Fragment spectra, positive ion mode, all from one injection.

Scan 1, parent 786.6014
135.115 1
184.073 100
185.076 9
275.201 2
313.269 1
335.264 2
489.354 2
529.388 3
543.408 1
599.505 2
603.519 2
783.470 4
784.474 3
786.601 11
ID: [M+H]+ of PC 36:2, C44H84NO8P (rule-based lipid annotation). Only the total of carbons and double bonds is known. Retention time: 525 s.
Peak formulas, by exact mass: 184.073 C5H15NO4P+ | 786.601 C44H85NO8P+ precursor

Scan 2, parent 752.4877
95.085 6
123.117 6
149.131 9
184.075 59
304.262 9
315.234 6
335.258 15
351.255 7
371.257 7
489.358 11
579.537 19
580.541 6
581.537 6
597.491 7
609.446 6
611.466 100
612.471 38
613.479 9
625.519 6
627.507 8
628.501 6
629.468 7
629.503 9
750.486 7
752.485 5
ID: Ion formula C41H71NO9P+; adduct and structure open. Class: Glycerophospholipids. Retention time: 558 s.
Peak formulas, by exact mass: 95.085 C7H11+ | 123.117 C9H15+ | 184.075 C12H10NO+ | 335.258 C21H35O3+ | 489.358 C30H49O5+ | 579.537 C40H69NO+• | 609.446 C32H66O8P+ | 611.466 C39H63O5+ | 629.468 C39H66O4P+ | 752.485 C41H71NO9P+ precursor

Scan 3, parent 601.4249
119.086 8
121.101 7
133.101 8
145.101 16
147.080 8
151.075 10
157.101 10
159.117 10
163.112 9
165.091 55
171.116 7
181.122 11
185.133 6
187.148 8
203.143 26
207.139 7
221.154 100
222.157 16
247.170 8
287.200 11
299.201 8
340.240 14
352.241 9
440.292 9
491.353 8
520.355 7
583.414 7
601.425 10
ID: Ion formula C40H57O4+; adduct and structure open. Class: Prenol lipids. Retention time: 548 s.
Peak formulas, by exact mass: 119.086 C9H11+ | 121.101 C9H13+ | 133.101 C10H13+ | 145.101 C11H13+ | 147.080 C10H11O+ | 151.075 C9H11O2+ | 157.101 C12H13+ | 159.117 C12H15+ | 163.112 C11H15O+ | 165.091 C10H13O2+ | 171.116 C13H15+ | 181.122 C11H17O2+ | 185.133 C14H17+ | 187.148 C14H19+ | 203.143 C14H19O+ | 221.154 C14H21O2+ | 247.170 C16H23O2+ | 287.200 C19H27O2+ | 299.201 C20H27O2+ | 340.240 C23H32O2+• | 491.353 C33H47O3+ | 583.414 C40H55O3+ (H2O lost) | 601.425 C40H57O4+ precursor

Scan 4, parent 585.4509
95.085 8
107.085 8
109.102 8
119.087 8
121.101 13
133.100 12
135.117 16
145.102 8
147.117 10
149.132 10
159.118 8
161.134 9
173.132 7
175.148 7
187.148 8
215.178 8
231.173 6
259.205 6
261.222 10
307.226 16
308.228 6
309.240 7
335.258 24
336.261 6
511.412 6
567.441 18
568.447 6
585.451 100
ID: Tentative composition C37H61O5+. Retention time: 551 s.
Peak formulas, by exact mass: 95.085 C7H11+ | 107.085 C8H11+ | 109.102 C8H13+ | 121.101 C9H13+ | 135.117 C10H15+ | 145.102 C11H13+ | 147.117 C11H15+ | 149.132 C11H17+ | 173.132 C13H17+ | 175.148 C13H19+ | 187.148 C14H19+ | 231.173 C16H23O+ | 259.205 C18H27O+ | 261.222 C18H29O+ | 307.226 C19H31O3+ | 335.258 C21H35O3+ | 511.412 C34H55O3+ (C3H6O2 lost) | 567.441 C37H59O4+ (H2O lost) | 585.451 C37H61O5+ precursor

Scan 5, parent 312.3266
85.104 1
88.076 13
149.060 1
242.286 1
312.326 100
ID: Likely formula C20H41NO ([M+H]+, ion C20H42NO+). Retention time: 566 s.
Peak formulas, by exact mass: 88.076 C4H10NO+ | 312.326 C20H42NO+ precursor
Chance of each structure for C20H41NO [M+H]+: N-hexadecylbutanamide, CCCCCCCCCCCCCCCCNC(=O)CCC, p=0.07 | N-hexadecyl-2-methylpropanamide, CCCCCCCCCCCCCCCCNC(=O)C(C)C, p=0.04 | something else, p=0.89

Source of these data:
Source given for the study: food metagenome
Mass spectrometer: maXis
Preparation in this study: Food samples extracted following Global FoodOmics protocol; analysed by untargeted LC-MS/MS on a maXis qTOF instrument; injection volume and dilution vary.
Method: dilution 1x
Material: napa cabbage
Data set: GFOP - subsets - Qemistree
